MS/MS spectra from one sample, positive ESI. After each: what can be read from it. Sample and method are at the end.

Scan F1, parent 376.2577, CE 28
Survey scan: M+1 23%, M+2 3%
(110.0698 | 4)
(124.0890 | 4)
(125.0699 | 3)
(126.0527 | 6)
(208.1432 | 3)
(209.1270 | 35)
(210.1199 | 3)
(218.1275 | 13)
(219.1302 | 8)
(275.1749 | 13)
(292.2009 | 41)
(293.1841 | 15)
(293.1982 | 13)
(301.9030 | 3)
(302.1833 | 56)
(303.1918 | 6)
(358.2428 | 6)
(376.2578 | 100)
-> Likely formula C21H33N3O3 ([M+H]+, ion C21H34N3O3+). Class: Benzene and substituted derivatives. Retention time: 9.2 min.
Peak formulas, by exact mass: 110.0698: C5H8N3+; 125.0699: C6H9N2O+; 208.1432: C11H18N3O+; 209.1270: C11H17N2O2+; 218.1275: C12H16N3O+; 275.1749: C16H23N2O2+; 292.2009: C16H26N3O2+; 293.1841: C16H25N2O3+; 293.1982: C20H25N2+; 302.1833: C17H24N3O2+; 303.1918: C17H25N3O2+•; 376.2578: C21H34N3O3+ precursor
Possible structures for C21H33N3O3 [M+H]+ (probability): CC(C)(C)C(=O)Nc1cc(NC(=O)C(C)(C)C)cc(NC(=O)C(C)(C)C)c1 (62%); none of these (38%)

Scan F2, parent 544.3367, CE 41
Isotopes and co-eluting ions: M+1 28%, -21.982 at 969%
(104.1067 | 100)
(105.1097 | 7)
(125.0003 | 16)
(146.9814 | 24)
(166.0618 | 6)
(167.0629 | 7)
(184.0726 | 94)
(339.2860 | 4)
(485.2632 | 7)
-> The ion is C26H52NNaO7P+. Class: Glycerophospholipids. This ion alone may not settle the call. Retention time: 9.2 min.
Peak formulas, by exact mass: 104.1067: C5H14NO+; 146.9814: C2H5NaO4P+; 485.2632: C23H43NaO7P+

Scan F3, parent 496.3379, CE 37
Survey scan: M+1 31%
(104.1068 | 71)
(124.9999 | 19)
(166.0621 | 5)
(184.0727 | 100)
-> Fragments are those of a lysophosphatidylcholine. Mass fits LPC 16:0, C24H50NO7P, as [M+H]+. The spectrum gives chain length, not branching or attachment site. Retention time: 9.3 min.
Peak formulas, by exact mass: 104.1068: C5H14NO+; 124.9999: C2H6O4P+; 166.0621: C5H13NO3P+; 184.0727: C5H15NO4P+

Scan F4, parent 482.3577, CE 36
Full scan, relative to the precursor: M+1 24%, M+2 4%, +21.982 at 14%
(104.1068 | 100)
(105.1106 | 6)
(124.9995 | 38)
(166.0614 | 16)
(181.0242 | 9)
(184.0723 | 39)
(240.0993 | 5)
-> [M+H]+ of LPC O-16:0, C24H52NO6P; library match, given at the level the spectrum supports. Class: ether lysophosphatidylcholine. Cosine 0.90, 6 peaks. Retention time: 9.3 min.
Peak formulas, by exact mass: 104.1068: C5H14NO+; 124.9995: C2H6O4P+; 181.0242: C5H10O5P+; 184.0723: C5H15NO4P+

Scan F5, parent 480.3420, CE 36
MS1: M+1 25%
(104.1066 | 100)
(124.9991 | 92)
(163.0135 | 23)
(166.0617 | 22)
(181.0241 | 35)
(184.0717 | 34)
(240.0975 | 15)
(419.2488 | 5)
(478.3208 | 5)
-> C24H50NO6P, [M+H]+: LPC O-16:1 or an isomer (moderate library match). Compound class: ether lysophosphatidylcholine. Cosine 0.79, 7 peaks. Retention time: 9.3 min.
Peak formulas, by exact mass: 104.1066: C5H14NO+; 124.9991: C2H6O4P+; 166.0617: C5H13NO3P+; 181.0241: C5H10O5P+; 184.0717: C5H15NO4P+; 240.0975: C8H19NO5P+

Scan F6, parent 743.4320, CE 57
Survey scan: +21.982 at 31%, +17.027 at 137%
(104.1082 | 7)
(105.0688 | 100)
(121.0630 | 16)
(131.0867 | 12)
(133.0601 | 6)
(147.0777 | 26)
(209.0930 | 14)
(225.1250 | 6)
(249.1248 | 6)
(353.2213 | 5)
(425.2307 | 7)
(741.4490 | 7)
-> C36H56FN10O6+ fits the precursor and fragments; [M+H]+ of C36H55FN10O6. Structure not assigned. Retention time: 9.3 min.
Peak formulas, by exact mass: 105.0688: C8H9+; 131.0867: C7H12FO+; 133.0601: C4H9N2O3+

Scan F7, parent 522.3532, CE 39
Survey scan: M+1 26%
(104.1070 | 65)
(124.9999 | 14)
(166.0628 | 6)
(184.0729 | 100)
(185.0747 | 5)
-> lysophosphatidylcholine; LPC 18:1; C26H52NO7P; [M+H]+. Retention time: 9.4 min.
Peak formulas, by exact mass: 104.1070: C5H14NO+; 124.9999: C2H6O4P+; 184.0729: C5H15NO4P+

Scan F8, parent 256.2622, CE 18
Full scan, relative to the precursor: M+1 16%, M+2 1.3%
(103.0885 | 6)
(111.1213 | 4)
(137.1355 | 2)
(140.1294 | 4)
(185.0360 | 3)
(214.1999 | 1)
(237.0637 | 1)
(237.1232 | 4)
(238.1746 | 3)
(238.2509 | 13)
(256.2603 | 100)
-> Unassigned. Retention time: 9.4 min.

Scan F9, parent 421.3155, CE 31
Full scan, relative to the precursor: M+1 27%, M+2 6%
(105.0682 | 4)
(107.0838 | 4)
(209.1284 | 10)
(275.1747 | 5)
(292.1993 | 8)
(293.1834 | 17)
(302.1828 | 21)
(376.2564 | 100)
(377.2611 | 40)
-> No annotation. Retention time: 9.4 min.

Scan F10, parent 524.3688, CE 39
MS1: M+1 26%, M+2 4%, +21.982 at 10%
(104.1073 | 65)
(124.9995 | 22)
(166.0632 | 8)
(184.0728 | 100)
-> Lipid: LPC 18:0 (C26H54NO7P, [M+H]+). Retention time: 9.4 min.
Peak formulas, by exact mass: 104.1073: C5H14NO+; 124.9995: C2H6O4P+; 166.0632: C12H8N+; 184.0728: C5H15NO4P+

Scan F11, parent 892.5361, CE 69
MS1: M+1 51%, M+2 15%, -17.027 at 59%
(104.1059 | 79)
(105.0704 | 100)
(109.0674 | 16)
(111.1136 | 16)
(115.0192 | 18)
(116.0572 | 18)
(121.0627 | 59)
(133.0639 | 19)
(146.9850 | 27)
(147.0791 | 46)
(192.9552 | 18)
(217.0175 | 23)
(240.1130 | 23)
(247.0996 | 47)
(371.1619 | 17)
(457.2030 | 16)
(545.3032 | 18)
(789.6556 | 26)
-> No annotation. Retention time: 9.4 min.

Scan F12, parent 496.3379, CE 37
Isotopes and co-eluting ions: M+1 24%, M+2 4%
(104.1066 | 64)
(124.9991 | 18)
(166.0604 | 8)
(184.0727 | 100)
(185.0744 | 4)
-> Fragments are those of a lysophosphatidylcholine. Mass fits LPC 16:0, C24H50NO7P, as [M+H]+. Retention time: 9.5 min.
Peak formulas, by exact mass: 104.1066: C5H14NO+; 124.9991: C2H6O4P+; 184.0727: C5H15NO4P+

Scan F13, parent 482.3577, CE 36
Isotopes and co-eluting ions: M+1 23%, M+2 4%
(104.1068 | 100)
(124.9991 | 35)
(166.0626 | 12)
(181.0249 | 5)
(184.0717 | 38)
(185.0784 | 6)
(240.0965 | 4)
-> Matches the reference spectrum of LPC O-16:0: C24H52NO6P, ion [M+H]+. Ambiguous: PC O-16:0 fits too. (ether lysophosphatidylcholine). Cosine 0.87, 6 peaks. Retention time: 9.5 min.
Peak formulas, by exact mass: 104.1068: C5H14NO+; 124.9991: C2H6O4P+; 181.0249: C5H10O5P+; 184.0717: C5H15NO4P+

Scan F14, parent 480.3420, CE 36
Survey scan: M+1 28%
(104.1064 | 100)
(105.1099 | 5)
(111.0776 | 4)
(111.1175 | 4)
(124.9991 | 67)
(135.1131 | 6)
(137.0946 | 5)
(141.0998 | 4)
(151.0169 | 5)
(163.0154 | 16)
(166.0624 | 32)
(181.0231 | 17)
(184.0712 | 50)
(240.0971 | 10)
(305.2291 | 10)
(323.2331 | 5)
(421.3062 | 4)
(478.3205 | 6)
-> Tentative: LPC O-16:1 (C24H50NO6P, [M+H]+). (ether lysophosphatidylcholine). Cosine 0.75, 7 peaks. Retention time: 9.5 min.
Peak formulas, by exact mass: 104.1064: C5H14NO+; 124.9991: C2H6O4P+; 166.0624: C5H13NO3P+; 240.0971: C8H19NO5P+

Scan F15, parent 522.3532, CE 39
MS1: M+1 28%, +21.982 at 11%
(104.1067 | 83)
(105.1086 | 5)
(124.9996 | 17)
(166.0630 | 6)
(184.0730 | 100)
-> Level 3: LPC 18:1 | C26H52NO7P | [M+H]+. Double-bond position and branching are not determined. Retention time: 9.5 min.
Peak formulas, by exact mass: 104.1067: C5H14NO+; 124.9996: C2H6O4P+; 184.0730: C5H15NO4P+

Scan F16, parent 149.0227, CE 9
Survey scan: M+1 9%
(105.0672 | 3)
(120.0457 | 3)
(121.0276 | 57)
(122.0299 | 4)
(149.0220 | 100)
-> The ion is C8H5O3+. Retention time: 9.6 min.
Peak formulas, by exact mass: 121.0276: C7H5O2+; 149.0220: C8H5O3+ precursor

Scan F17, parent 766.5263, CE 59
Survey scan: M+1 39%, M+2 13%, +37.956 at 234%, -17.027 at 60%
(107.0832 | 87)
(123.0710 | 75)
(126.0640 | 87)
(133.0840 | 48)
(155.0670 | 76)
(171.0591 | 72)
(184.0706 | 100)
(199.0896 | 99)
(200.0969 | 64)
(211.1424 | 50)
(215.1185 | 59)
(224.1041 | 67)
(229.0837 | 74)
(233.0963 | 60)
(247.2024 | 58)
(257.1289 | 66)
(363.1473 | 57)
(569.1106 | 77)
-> Unassigned. Retention time: 9.6 min.

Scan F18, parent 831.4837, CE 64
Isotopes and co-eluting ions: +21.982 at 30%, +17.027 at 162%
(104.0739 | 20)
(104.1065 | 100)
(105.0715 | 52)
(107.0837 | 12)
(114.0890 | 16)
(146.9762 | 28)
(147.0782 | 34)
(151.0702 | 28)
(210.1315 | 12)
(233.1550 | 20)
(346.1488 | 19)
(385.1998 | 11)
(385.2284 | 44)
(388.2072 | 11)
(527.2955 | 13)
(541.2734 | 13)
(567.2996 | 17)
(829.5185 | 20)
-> No confident match or formula. Retention time: 9.7 min.

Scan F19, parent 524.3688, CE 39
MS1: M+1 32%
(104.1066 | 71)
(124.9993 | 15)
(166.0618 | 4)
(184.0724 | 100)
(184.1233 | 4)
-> Lipid: LPC 18:0 (C26H54NO7P, [M+H]+). Retention time: 9.8 min.
Peak formulas, by exact mass: 104.1066: C5H14NO+; 124.9993: C2H6O4P+; 166.0618: C5H13NO3P+; 184.0724: C5H15NO4P+

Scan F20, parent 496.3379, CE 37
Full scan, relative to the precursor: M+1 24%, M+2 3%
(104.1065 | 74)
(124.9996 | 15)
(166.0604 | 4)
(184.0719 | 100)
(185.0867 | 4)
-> Level 3: LPC 16:0 | C24H50NO7P | [M+H]+. Branching and the place of the chain on the backbone are not determined. Retention time: 9.8 min.
Peak formulas, by exact mass: 104.1065: C5H14NO+; 124.9996: C2H6O4P+; 184.0719: C5H15NO4P+

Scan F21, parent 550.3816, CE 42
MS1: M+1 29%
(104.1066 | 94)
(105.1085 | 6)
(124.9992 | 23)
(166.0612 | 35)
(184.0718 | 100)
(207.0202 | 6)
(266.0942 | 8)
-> [M+H]+ of LPC 20:1, C28H56NO7P. Retention time: 9.8 min.
Peak formulas, by exact mass: 104.1066: C5H14NO+; 124.9992: C2H6O4P+; 166.0612: C5H13NO3P+; 184.0718: C5H15NO4P+; 207.0202: C10H8O3P+

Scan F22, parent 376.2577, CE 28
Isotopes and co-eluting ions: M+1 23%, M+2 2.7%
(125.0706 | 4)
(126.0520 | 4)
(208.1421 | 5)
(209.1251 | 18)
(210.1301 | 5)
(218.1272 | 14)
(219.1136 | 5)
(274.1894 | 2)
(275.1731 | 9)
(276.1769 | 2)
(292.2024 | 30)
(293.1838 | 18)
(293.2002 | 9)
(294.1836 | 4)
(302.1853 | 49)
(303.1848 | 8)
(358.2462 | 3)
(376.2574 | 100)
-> The ion is C21H34N3O3+. Class: Benzene and substituted derivatives. Retention time: 9.9 min.
Peak formulas, by exact mass: 125.0706: C6H9N2O+; 218.1272: C12H16N3O+; 274.1894: C16H24N3O+; 275.1731: C16H23N2O2+; 292.2024: C18H28O3+•; 293.1838: C16H25N2O3+; 293.2002: C20H25N2+; 294.1836: C20H24NO+; 302.1853: C17H24N3O2+; 358.2462: C21H32N3O2+; 376.2574: C21H34N3O3+ precursor

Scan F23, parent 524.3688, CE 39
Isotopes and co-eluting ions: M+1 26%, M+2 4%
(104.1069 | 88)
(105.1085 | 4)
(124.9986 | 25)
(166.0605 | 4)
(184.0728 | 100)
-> Fragments are those of a lysophosphatidylcholine. Mass fits LPC 18:0, C26H54NO7P, as [M+H]+. Retention time: 10.0 min.
Peak formulas, by exact mass: 104.1069: C5H14NO+; 124.9986: C2H6O4P+; 184.0728: C5H15NO4P+

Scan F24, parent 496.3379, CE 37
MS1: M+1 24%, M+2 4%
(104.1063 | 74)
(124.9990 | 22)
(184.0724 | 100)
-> Lipid: LPC 16:0 (C24H50NO7P, [M+H]+). Retention time: 10.0 min.
Peak formulas, by exact mass: 104.1063: C5H14NO+; 124.9990: C2H6O4P+; 184.0724: C5H15NO4P+

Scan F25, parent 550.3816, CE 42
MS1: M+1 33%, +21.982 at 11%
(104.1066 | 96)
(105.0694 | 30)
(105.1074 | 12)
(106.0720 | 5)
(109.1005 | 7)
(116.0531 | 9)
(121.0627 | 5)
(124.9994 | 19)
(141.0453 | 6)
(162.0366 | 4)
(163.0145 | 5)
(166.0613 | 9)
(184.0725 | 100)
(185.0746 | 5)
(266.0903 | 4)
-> Fragments are those of a lysophosphatidylcholine. Mass fits LPC 20:1, C28H56NO7P, as [M+H]+. Retention time: 10.0 min.
Peak formulas, by exact mass: 104.1066: C5H14NO+; 105.0694: C8H9+; 109.1005: C8H13+; 124.9994: C2H6O4P+; 163.0145: C5H8O4P+; 166.0613: C5H13NO3P+; 184.0725: C5H15NO4P+

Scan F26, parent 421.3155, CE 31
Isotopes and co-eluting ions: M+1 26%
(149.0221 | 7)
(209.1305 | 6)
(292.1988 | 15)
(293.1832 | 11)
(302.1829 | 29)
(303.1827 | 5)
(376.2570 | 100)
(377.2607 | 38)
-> Unassigned. Retention time: 10.0 min.

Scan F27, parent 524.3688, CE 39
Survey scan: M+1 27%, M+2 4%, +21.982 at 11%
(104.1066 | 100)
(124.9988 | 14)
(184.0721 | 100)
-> Fragments are those of a lysophosphatidylcholine. Mass fits LPC 18:0, C26H54NO7P, as [M+H]+. Retention time: 10.1 min.
Peak formulas, by exact mass: 104.1066: C5H14NO+; 124.9988: C2H6O4P+; 184.0721: C5H15NO4P+

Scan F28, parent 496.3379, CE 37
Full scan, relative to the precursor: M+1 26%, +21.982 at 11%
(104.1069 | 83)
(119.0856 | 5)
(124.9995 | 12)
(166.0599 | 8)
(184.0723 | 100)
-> Level 3: LPC 16:0 | C24H50NO7P | [M+H]+. Retention time: 10.1 min.
Peak formulas, by exact mass: 104.1069: C5H14NO+; 119.0856: C9H11+; 124.9995: C2H6O4P+; 184.0723: C5H15NO4P+

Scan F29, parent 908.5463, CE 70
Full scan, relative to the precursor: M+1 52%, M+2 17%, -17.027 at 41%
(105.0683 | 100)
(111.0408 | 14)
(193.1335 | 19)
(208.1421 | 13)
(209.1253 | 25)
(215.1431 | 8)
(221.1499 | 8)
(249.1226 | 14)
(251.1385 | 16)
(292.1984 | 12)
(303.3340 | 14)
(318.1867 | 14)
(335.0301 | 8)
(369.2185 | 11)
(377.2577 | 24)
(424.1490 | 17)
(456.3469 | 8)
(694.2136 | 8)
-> Not annotated. Retention time: 10.1 min.

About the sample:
Species: Homo sapiens
Instrument: Agilent 6550 QTOF
Run details: material: follicular fluid; clinical group: unexplained infertility; method: RPLC positive mode; sample source: Follicular fluid; fertility status: UI
Dataset: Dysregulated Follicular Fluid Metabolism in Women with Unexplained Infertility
